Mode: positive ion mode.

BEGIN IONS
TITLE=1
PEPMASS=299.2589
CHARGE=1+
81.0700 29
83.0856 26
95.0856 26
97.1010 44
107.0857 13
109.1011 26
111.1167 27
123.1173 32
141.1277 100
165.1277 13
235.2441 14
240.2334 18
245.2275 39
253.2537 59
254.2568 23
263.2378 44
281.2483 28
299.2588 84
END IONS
Composition C18H35O3+; not identified further. Likely class: Fatty Acyls. Elutes at 5.4 min.
Annotated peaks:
  299.2588: C18H35O3+ precursor
  281.2483: C18H33O2+ (H2O lost)
  263.2378: C18H31O+ (2 H2O lost)
  253.2537: C17H33O+ (CH2O2 lost)
  245.2275: C18H29+ (3 H2O lost)
  141.1277: C9H17O+
  123.1173: C9H15+
  111.1167: C8H15+
  109.1011: C8H13+
  107.0857: C8H11+
  97.1010: C7H13+
  95.0856: C7H11+
  83.0856: C6H11+
  81.0700: C6H9+

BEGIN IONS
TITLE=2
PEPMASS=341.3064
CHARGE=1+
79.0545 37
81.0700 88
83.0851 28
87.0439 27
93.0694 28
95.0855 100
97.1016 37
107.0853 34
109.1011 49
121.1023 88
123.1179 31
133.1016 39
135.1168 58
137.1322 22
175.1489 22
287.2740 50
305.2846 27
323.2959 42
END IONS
C21H41O3+; most likely C21H40O3 as [M+H]+. No structure assigned. Elutes at 5.5 min.
Annotated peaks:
  323.2959: C21H39O2+ (H2O lost)
  305.2846: C21H37O+ (2 H2O lost)
  287.2740: C21H35+ (3 H2O lost)
  175.1489: C13H19+
  137.1322: C10H17+
  135.1168: C10H15+
  133.1016: C10H13+
  123.1179: C9H15+
  109.1011: C8H13+
  107.0853: C8H11+
  97.1016: C7H13+
  95.0855: C7H11+
  93.0694: C7H9+
  87.0439: C4H7O2+
  83.0851: C6H11+
  81.0700: C6H9+
  79.0545: C6H7+

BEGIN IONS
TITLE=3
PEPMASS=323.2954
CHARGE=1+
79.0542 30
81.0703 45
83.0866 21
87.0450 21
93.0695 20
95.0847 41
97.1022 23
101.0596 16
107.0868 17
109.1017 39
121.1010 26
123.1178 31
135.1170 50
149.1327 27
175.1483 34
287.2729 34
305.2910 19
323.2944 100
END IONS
Composition C21H39O2+; not identified further. Elutes at 5.5 min.
Annotated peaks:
  323.2944: C21H39O2+ precursor
  287.2729: C21H35+ (2 H2O lost)
  175.1483: C13H19+
  149.1327: C11H17+
  135.1170: C10H15+
  123.1178: C9H15+
  121.1010: C9H13+
  109.1017: C8H13+
  101.0596: C5H9O2+
  97.1022: C7H13+
  95.0847: C7H11+
  93.0695: C7H9+
  87.0450: C4H7O2+
  83.0866: C6H11+
  81.0703: C6H9+
  79.0542: C6H7+

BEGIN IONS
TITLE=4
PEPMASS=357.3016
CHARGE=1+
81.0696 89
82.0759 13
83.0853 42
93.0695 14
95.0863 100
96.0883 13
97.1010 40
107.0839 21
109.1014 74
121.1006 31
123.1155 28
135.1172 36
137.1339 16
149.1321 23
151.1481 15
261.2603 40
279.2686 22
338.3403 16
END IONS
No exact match. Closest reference: Avocadene 2-acetate, C=CCCCCCCCCCCCC(O)CC(CO)OC(C)=O ([M+H]+ 329.2686), shifted by +28.0313 (+C2H4). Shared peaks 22, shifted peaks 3. So [M+H]+ of C21H40O4. Reads as C2H4 more (chain two carbons longer, or two methyls). The formula is firmer than the structure. Elutes at 6.0 min.
Annotated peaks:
  279.2686: C19H35O+ (C2H6O3 lost)
  151.1481: C11H19+
  149.1321: C11H17+
  135.1172: C10H15+
  121.1006: C9H13+
  109.1014: C8H13+
  97.1010: C7H13+
  95.0863: C7H11+
  93.0695: C7H9+
  83.0853: C6H11+
  81.0696: C6H9+

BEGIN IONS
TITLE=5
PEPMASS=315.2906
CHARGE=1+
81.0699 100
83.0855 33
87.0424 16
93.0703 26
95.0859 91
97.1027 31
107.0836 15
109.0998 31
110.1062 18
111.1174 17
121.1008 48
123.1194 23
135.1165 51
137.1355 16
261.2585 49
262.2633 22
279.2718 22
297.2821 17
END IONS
C19H39O3+; most likely C19H38O3 as [M+H]+. No structure assigned. Elutes at 5.4 min.
Annotated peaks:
  261.2585: C19H33+ (3 H2O lost)
  135.1165: C10H15+
  121.1008: C9H13+
  111.1174: C8H15+
  95.0859: C7H11+
  93.0703: C7H9+
  83.0855: C6H11+
  81.0699: C6H9+

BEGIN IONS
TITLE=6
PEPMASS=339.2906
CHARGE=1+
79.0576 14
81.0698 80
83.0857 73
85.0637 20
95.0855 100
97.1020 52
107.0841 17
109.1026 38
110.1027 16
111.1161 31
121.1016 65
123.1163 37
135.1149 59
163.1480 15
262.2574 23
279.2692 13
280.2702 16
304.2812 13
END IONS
Composition C21H39O3+; not identified further. Likely class: Glycerolipids. Elutes at 6.0 min.
Annotated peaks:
  279.2692: C19H35O+ (C2H4O2 lost)
  163.1480: C12H19+
  123.1163: C9H15+
  121.1016: C9H13+
  111.1161: C8H15+
  97.1020: C7H13+
  95.0855: C7H11+
  83.0857: C6H11+
  81.0698: C6H9+

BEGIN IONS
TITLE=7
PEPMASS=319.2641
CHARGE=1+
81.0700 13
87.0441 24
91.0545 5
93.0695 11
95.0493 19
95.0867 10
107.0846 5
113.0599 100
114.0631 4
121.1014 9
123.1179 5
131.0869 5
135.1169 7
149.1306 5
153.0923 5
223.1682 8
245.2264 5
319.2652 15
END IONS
Composition C21H35O2+; not identified further. Elutes at 5.4 min.
Annotated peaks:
  319.2652: C21H35O2+ precursor
  245.2264: C18H29+ (C3H6O2 lost)
  223.1682: C14H23O2+ (C7H12 lost)
  135.1169: C10H15+
  123.1179: C9H15+
  121.1014: C9H13+
  113.0599: C6H9O2+
  107.0846: C8H11+
  95.0493: C6H7O+
  93.0695: C7H9+
  91.0545: C7H7+
  87.0441: C4H7O2+
  81.0700: C6H9+

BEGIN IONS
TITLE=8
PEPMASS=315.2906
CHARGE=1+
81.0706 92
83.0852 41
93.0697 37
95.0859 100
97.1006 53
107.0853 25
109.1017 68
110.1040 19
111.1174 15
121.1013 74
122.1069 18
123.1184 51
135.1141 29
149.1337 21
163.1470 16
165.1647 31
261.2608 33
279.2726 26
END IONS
C19H39O3+; most likely C19H38O3 as [M+H]+. No structure assigned. Elutes at 5.3 min.
Annotated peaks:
  165.1647: C12H21+
  121.1013: C9H13+
  111.1174: C8H15+
  109.1017: C8H13+
  107.0853: C8H11+
  97.1006: C7H13+
  95.0859: C7H11+
  93.0697: C7H9+
  83.0852: C6H11+
  81.0706: C6H9+

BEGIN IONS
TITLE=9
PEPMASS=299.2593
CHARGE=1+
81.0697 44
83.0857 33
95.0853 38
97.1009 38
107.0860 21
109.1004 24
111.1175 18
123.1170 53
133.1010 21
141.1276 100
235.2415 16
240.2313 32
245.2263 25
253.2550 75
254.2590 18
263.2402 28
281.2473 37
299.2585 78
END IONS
Composition C18H35O3+; not identified further. Elutes at 5.4 min.
Annotated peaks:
  299.2585: C18H35O3+ precursor
  281.2473: C18H33O2+ (H2O lost)
  245.2263: C18H29+ (3 H2O lost)
  235.2415: C17H31+ (CH2O2 + H2O lost)
  141.1276: C9H17O+
  133.1010: C10H13+
  123.1170: C9H15+
  111.1175: C8H15+
  109.1004: C8H13+
  107.0860: C8H11+
  97.1009: C7H13+
  95.0853: C7H11+
  83.0857: C6H11+
  81.0697: C6H9+

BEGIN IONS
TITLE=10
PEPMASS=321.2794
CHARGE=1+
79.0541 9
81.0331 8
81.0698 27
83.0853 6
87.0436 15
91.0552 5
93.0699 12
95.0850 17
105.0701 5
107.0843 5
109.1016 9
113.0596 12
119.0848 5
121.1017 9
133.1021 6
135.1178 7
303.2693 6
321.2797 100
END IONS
Composition C21H37O2+; not identified further. Elutes at 5.6 min.
Annotated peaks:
  321.2797: C21H37O2+ precursor
  303.2693: C21H35O+ (H2O lost)
  135.1178: C10H15+
  133.1021: C10H13+
  121.1017: C9H13+
  119.0848: C9H11+
  113.0596: C6H9O2+
  109.1016: C8H13+
  105.0701: C8H9+
  95.0850: C7H11+
  93.0699: C7H9+
  91.0552: C7H7+
  87.0436: C4H7O2+
  83.0853: C6H11+
  81.0698: C6H9+
  81.0331: C5H5O+
  79.0541: C6H7+

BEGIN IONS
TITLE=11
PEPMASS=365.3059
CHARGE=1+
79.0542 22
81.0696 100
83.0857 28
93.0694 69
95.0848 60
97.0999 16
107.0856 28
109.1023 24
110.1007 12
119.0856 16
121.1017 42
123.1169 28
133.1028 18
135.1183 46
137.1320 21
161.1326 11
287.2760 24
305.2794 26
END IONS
Composition C23H41O3+; not identified further. Elutes at 6.1 min.
Annotated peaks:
  161.1326: C12H17+
  137.1320: C10H17+
  123.1169: C9H15+
  121.1017: C9H13+
  119.0856: C9H11+
  107.0856: C8H11+
  95.0848: C7H11+
  93.0694: C7H9+
  83.0857: C6H11+
  81.0696: C6H9+
  79.0542: C6H7+

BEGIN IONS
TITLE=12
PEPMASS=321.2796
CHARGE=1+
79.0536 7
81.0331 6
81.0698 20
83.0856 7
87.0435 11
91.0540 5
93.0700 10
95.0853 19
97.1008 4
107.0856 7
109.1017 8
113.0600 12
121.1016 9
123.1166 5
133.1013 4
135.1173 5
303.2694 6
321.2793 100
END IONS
Composition C21H37O2+; not identified further. Elutes at 5.6 min.
Annotated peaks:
  321.2793: C21H37O2+ precursor
  303.2694: C21H35O+ (H2O lost)
  135.1173: C10H15+
  133.1013: C10H13+
  123.1166: C9H15+
  121.1016: C9H13+
  113.0600: C6H9O2+
  109.1017: C8H13+
  107.0856: C8H11+
  97.1008: C7H13+
  95.0853: C7H11+
  93.0700: C7H9+
  91.0540: C7H7+
  87.0435: C4H7O2+
  83.0856: C6H11+
  81.0698: C6H9+
  81.0331: C5H5O+
  79.0536: C6H7+

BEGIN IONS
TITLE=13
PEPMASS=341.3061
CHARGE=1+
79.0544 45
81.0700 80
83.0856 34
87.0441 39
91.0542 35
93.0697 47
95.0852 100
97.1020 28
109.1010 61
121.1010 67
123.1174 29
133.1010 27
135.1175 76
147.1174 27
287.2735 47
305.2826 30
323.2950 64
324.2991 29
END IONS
C21H41O3+; most likely C21H40O3 as [M+H]+. No structure assigned. Elutes at 5.5 min.
Annotated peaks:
  323.2950: C21H39O2+ (H2O lost)
  305.2826: C21H37O+ (2 H2O lost)
  287.2735: C21H35+ (3 H2O lost)
  147.1174: C11H15+
  135.1175: C10H15+
  133.1010: C10H13+
  123.1174: C9H15+
  121.1010: C9H13+
  109.1010: C8H13+
  97.1020: C7H13+
  95.0852: C7H11+
  93.0697: C7H9+
  91.0542: C7H7+
  87.0441: C4H7O2+
  83.0856: C6H11+
  81.0700: C6H9+
  79.0544: C6H7+

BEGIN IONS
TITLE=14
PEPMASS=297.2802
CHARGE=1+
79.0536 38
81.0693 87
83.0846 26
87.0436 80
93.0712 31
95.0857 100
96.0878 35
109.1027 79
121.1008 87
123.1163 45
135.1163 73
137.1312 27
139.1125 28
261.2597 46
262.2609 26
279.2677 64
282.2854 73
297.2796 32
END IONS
Composition C19H37O2+; not identified further. Elutes at 5.3 min.
Annotated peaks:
  297.2796: C19H37O2+ precursor
  279.2677: C19H35O+ (H2O lost)
  139.1125: C9H15O+
  135.1163: C10H15+
  123.1163: C9H15+
  121.1008: C9H13+
  95.0857: C7H11+
  87.0436: C4H7O2+
  83.0846: C6H11+
  81.0693: C6H9+
  79.0536: C6H7+

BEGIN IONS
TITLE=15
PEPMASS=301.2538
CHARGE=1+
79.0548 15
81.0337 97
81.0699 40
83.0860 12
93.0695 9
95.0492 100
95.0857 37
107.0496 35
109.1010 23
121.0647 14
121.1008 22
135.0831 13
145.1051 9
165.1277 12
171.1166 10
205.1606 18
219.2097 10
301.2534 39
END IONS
Composition C21H33O+; not identified further. Elutes at 5.9 min.
Annotated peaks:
  301.2534: C21H33O+ precursor
  219.2097: C16H27+ (C5H6O lost)
  171.1166: C13H15+
  165.1277: C11H17O+
  121.1008: C9H13+
  121.0647: C8H9O+
  109.1010: C8H13+
  107.0496: C7H7O+
  95.0857: C7H11+
  95.0492: C6H7O+
  93.0695: C7H9+
  83.0860: C6H11+
  81.0699: C6H9+
  81.0337: C5H5O+
  79.0548: C6H7+
Structure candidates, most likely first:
  2-[(1E,8Z,11Z)-heptadeca-1,8,11-trienyl]furan, CCCCCC=CCC=CCCCCCC=Cc1ccco1 as [M+H]+, p=44%
  1,4-Epoxy-16-hydroxyheneicos-1,3,12,14-tetraene, CCCCCC(O)C=CC=CCCCCCCCc1ccco1 as [M+H-H2O]+, p=9%
  not listed, p=47%

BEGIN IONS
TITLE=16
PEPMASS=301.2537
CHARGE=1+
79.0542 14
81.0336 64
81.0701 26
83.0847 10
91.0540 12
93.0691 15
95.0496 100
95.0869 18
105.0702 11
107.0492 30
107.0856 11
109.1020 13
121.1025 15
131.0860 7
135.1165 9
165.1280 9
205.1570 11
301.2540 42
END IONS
Composition C21H33O+; not identified further. Elutes at 6.0 min.
Annotated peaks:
  301.2540: C21H33O+ precursor
  165.1280: C11H17O+
  135.1165: C10H15+
  131.0860: C10H11+
  109.1020: C8H13+
  107.0856: C8H11+
  107.0492: C7H7O+
  105.0702: C8H9+
  95.0496: C6H7O+
  93.0691: C7H9+
  91.0540: C7H7+
  83.0847: C6H11+
  81.0701: C6H9+
  81.0336: C5H5O+
  79.0542: C6H7+
Structure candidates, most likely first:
  2-[(1E,8Z,11Z)-heptadeca-1,8,11-trienyl]furan, CCCCCC=CCC=CCCCCCC=Cc1ccco1 as [M+H]+, p=44%
  1,4-Epoxy-16-hydroxyheneicos-1,3,12,14-tetraene, CCCCCC(O)C=CC=CCCCCCCCc1ccco1 as [M+H-H2O]+, p=9%
  not listed, p=47%

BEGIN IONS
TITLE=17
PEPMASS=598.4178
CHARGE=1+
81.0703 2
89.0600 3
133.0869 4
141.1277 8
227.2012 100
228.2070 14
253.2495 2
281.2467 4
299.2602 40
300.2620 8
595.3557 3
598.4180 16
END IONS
Composition C29H60NO11+; not identified further. Elutes at 5.4 min.
Annotated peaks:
  598.4180: C29H60NO11+ precursor
  299.2602: C21H33N+•
  227.2012: C14H27O2+
  141.1277: C9H17O+
  133.0869: C6H13O3+

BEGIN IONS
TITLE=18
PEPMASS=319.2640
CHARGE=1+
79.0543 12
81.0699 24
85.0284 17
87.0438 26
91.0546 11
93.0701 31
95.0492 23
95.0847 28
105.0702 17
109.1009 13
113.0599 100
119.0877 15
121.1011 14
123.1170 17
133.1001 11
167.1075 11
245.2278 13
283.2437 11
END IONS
Composition C21H35O2+; not identified further. Elutes at 6.0 min.
Annotated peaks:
  283.2437: C21H31+ (2 H2O lost)
  245.2278: C18H29+ (C3H6O2 lost)
  167.1075: C10H15O2+
  123.1170: C9H15+
  121.1011: C9H13+
  113.0599: C6H9O2+
  109.1009: C8H13+
  105.0702: C8H9+
  95.0847: C7H11+
  95.0492: C6H7O+
  93.0701: C7H9+
  91.0546: C7H7+
  87.0438: C4H7O2+
  85.0284: C4H5O2+
  81.0699: C6H9+
  79.0543: C6H7+

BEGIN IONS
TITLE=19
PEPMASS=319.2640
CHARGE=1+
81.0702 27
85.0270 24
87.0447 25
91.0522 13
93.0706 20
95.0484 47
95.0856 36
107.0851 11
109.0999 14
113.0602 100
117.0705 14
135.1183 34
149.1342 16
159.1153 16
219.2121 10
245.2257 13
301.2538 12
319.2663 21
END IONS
Composition C21H35O2+; not identified further. Elutes at 6.0 min.
Annotated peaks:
  319.2663: C21H35O2+ precursor
  301.2538: C21H33O+ (H2O lost)
  245.2257: C18H29+ (C3H6O2 lost)
  219.2121: C16H27+
  117.0705: C9H9+
  113.0602: C6H9O2+
  107.0851: C8H11+
  95.0856: C7H11+
  95.0484: C6H7O+
  93.0706: C7H9+
  87.0447: C4H7O2+
  81.0702: C6H9+

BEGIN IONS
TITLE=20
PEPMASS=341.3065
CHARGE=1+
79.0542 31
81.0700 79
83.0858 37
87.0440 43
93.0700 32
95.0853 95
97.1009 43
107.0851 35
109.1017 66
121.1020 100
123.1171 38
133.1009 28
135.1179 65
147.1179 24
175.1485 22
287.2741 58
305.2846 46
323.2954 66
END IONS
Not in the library, but it fragments like Lactobacillic acid (CCCCCCC1CC1CCCCCCCCCC(=O)O) offset by +44.0262 = +C2H4O. 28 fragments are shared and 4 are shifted. Ion C21H41O3+, neutral C21H40O3. Treat the relationship as a lead only. Elutes at 5.5 min.
Annotated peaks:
  323.2954: C21H39O2+ (H2O lost)
  305.2846: C21H37O+ (2 H2O lost)
  135.1179: C10H15+
  123.1171: C9H15+
  121.1020: C9H13+
  109.1017: C8H13+
  107.0851: C8H11+
  97.1009: C7H13+
  95.0853: C7H11+
  93.0700: C7H9+
  83.0858: C6H11+
  81.0700: C6H9+
  79.0542: C6H7+

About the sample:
Species: Homo sapiens
Instrument: maXis
Preparation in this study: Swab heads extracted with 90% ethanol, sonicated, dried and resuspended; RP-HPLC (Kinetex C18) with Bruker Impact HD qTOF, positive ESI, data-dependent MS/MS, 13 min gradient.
Method: RP C18 LC-MS/MS positive, maXis qTOF
Material: feces (swab extract)
Extract: 90% ethanol
Title: AMG 500 antibiotics 09222016
Repository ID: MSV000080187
